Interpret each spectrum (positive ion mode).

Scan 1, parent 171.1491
171.1490: 100 "precursor"
89.0709: 64 "C3H9N2O+ loss of C6H10"
72.0444: 35 "C3H6NO+ loss of C6H13N"
83.0854: 10 "C6H11+ loss of C3H8N2O"
130.0498: 8
100.1120: 6 "C6H14N+ loss of C3H5NO"
148.9769: 6
84.0443: 5 "C4H6NO+ loss of C5H13N"
153.0908: 3
55.0545: 3 "C4H7+"
130.0864: 2
107.0855: 2
142.1464: 2
109.1011: 2
125.0598: 2
125.0961: 2
111.0441: 2
130.9661: 2
111.0804: 2
81.0698: 1
69.0700: 1
126.0912: 1
Call: Ion C9H19N2O+, likely [M+H]+ of C9H18N2O; structure open. Elutes at 397 s.
Candidates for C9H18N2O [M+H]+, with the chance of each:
3-Cyclohexyl-1,1-dimethylurea, CN(C)C(=O)NC1CCCCC1: 0.14
not listed: 0.86

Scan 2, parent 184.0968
184.0964: 100 "precursor"
139.0753: 37 "C8H11O2+ loss of CH3NO"
125.0596: 29 "C7H9O2+ loss of C2H5NO"
167.0701: 23 "C9H11O3+ loss of NH3"
166.0857: 10 "C9H12NO2+ loss of H2O"
157.0858: 5 "C8H13O3+ loss of HCN"
142.0862: 5 "C7H12NO2+ loss of C2H2O"
97.0648: 5 "C6H9O+ loss of C3H5NO2"
142.0496: 5 "C6H8NO3+ loss of C3H6"
123.0440: 5 "C7H7O2+ loss of C2H7NO"
121.0647: 4 "C8H9O+ loss of CH5NO2"
165.0908: 4
81.0698: 4 "C6H9+"
121.1011: 3
83.0490: 3 "C5H7O+"
93.0698: 3 "C7H9+ loss of C2H5NO3"
111.0440: 3 "C6H7O2+ loss of C3H7NO"
123.0802: 3 "C8H11O+ loss of CH3NO2"
72.0808: 2 "C4H10N+"
95.0855: 2 "C7H11+ loss of C2H3NO3"
124.0757: 2 "C7H10NO+ loss of C2H4O2"
111.0804: 2 "C7H11O+ loss of C2H3NO2"
Call: Ion C9H14NO3+, likely [M+H]+ of C9H13NO3; structure open. Elutes at 398 s.
Candidates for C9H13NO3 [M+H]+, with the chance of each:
3-Aipta, CC(=O)C1=C(O)C(C(C)C)NC1=O: 0.15
not listed: 0.85

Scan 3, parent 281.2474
95.0853: 100 "C7H11+"
69.0699: 98 "C5H9+"
81.0698: 97 "C6H9+"
83.0854: 94 "C6H11+"
97.1008: 81 "C7H13+"
109.1008: 80 "C8H13+"
175.1481: 68
57.0702: 63 "C4H9+"
245.1538: 62
107.0855: 57 "C8H11+"
55.0545: 52 "C4H7+"
147.1163: 52 "C11H15+"
133.1013: 52 "C10H13+"
217.1584: 46
121.1010: 44 "C9H13+"
67.0543: 44 "C5H7+"
245.0804: 43
93.0698: 42 "C7H9+"
119.0851: 41 "C9H11+"
71.0856: 26 "C5H11+"
263.1624: 26
99.0440: 26 "C5H7O2+"
Call: The ion is C18H33O2+. Likely class: Fatty Acyls. Elutes at 399 s.

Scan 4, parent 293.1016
257.0805: 100 "C15H13O4+ loss of 2 H2O"
229.0859: 27 "C14H13O3+ loss of CH2O2 + H2O"
275.0912: 26 "C15H15O5+ loss of H2O"
239.0701: 12 "C15H11O3+ loss of 3 H2O"
201.0908: 10 "C13H13O2+ loss of C2H4O4"
258.0838: 8
211.0750: 7 "C14H11O2+ loss of CH6O4"
213.0907: 6 "C14H13O2+ loss of CH4O4"
198.0674: 5
231.1015: 4 "C14H15O3+ loss of CH2O3"
215.0701: 4 "C13H11O3+ loss of C2H6O3"
243.0646: 4
197.0601: 3 "C13H9O2+ loss of C2H8O4"
293.1032: 3 "precursor"
225.0542: 3 "C14H9O3+ loss of CH8O3"
169.0645: 3 "C12H9O+"
191.1064: 2 "C12H15O2+"
230.0885: 2
69.0334: 2 "C4H5O+"
203.1063: 2 "C13H15O2+ loss of C2H2O4"
247.0947: 2
Call: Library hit: Altenuene; C15H16O6; [M+H]+; c12c(O)cc(OC)cc1C1=CC(O)C(O)CC1(C)OC2=O. Belongs to Organoheterocyclic compounds > Benzopyrans. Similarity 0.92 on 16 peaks. Elutes at 400 s.

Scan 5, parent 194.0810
137.0595: 100 "C8H9O2+ loss of C2H3NO"
109.0646: 40 "C7H9O+ loss of C3H3NO2"
178.0860: 40
81.0698: 38 "C6H9+"
113.9635: 18
151.0751: 13 "C9H11O2+ loss of HNCO"
133.0646: 11 "C9H9O+ loss of CH3NO2"
150.0911: 11 "C9H12NO+ loss of CO2"
131.9741: 9
105.0698: 7 "C8H9+ loss of C2H3NO3"
179.0701: 7
122.0962: 6 "C8H12N+ loss of C2O3"
95.0854: 5 "C7H11+ loss of C3HNO3"
154.9899: 5
123.0802: 5 "C8H11O+ loss of C2HNO2"
112.0755: 4 "C6H10NO+ loss of C4H2O2"
161.0594: 4
136.0392: 4
140.0340: 4
79.0540: 4
123.0439: 4
67.0177: 3
Call: The ion is C10H12NO3+. Elutes at 400 s.

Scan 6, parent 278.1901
278.1914: 100 "precursor"
233.1322: 34 "C18H17+ loss of C2H7N"
91.0541: 24 "C7H7+"
236.1725: 23
105.0698: 18 "C8H9+"
117.0697: 18 "C9H9+"
204.0435: 10
191.0852: 9 "C15H11+ loss of C5H13N"
84.0807: 6 "C5H10N+"
155.0854: 5 "C12H11+"
149.0232: 5
235.1689: 5
237.1746: 5
156.0112: 5
234.1357: 5
218.1086: 4 "C17H14+•"
81.0698: 4 "C6H9+"
124.0868: 4
205.1018: 4 "C16H13+ loss of C4H11N"
95.0854: 3 "C7H11+"
219.0573: 2
261.0759: 2
Call: The ion is C20H24N+. Likely class: Dibenzocycloheptenes. Elutes at 403 s.

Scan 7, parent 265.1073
168.0779: 100 "C9H12O3+•"
265.1065: 77 "precursor"
203.1064: 36 "C13H15O2+ loss of CH2O3"
139.0385: 33 "C7H7O3+"
247.0966: 19 "C14H15O4+ loss of H2O"
95.0854: 16 "C7H11+"
69.0700: 12 "C5H9+"
167.0700: 11 "C9H11O3+ loss of C5H6O2"
93.0698: 11 "C7H9+"
247.1689: 11
99.0440: 11 "C5H7O2+"
81.0700: 10 "C6H9+"
159.1171: 10 "C12H15+"
145.1007: 6 "C11H13+"
139.0750: 6 "C8H11O2+"
83.0489: 6 "C5H7O+"
219.0650: 6 "C12H11O4+ loss of C2H6O"
219.1743: 6
109.1009: 6 "C8H13+"
161.0957: 5 "C11H13O+"
149.0965: 5 "C10H13O+"
97.0646: 5 "C6H9O+"
Call: The ion is C14H17O5+. Elutes at 405 s.

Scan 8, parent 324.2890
62.0602: 100 "C2H8NO+"
324.2854: 15
95.0855: 12 "C7H11+"
81.0698: 11 "C6H9+"
307.2636: 7 "C20H35O2+ loss of NH3"
69.0698: 4 "C5H9+"
67.0543: 4
284.2940: 3
71.0855: 3
97.1008: 3
83.0854: 3
109.1008: 2
55.0545: 2
93.0699: 2
Call: Lipid NAE 18:2 (C20H37NO2, [M+H]+); chains and positions are not fixed. Elutes at 406 s.

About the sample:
Acquired on: Q Exactive
Run type: standard
Extract: ethyl acetate
Method: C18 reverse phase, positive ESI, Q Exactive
Study: Chemical and Genetic Fungal Diversity
MassIVE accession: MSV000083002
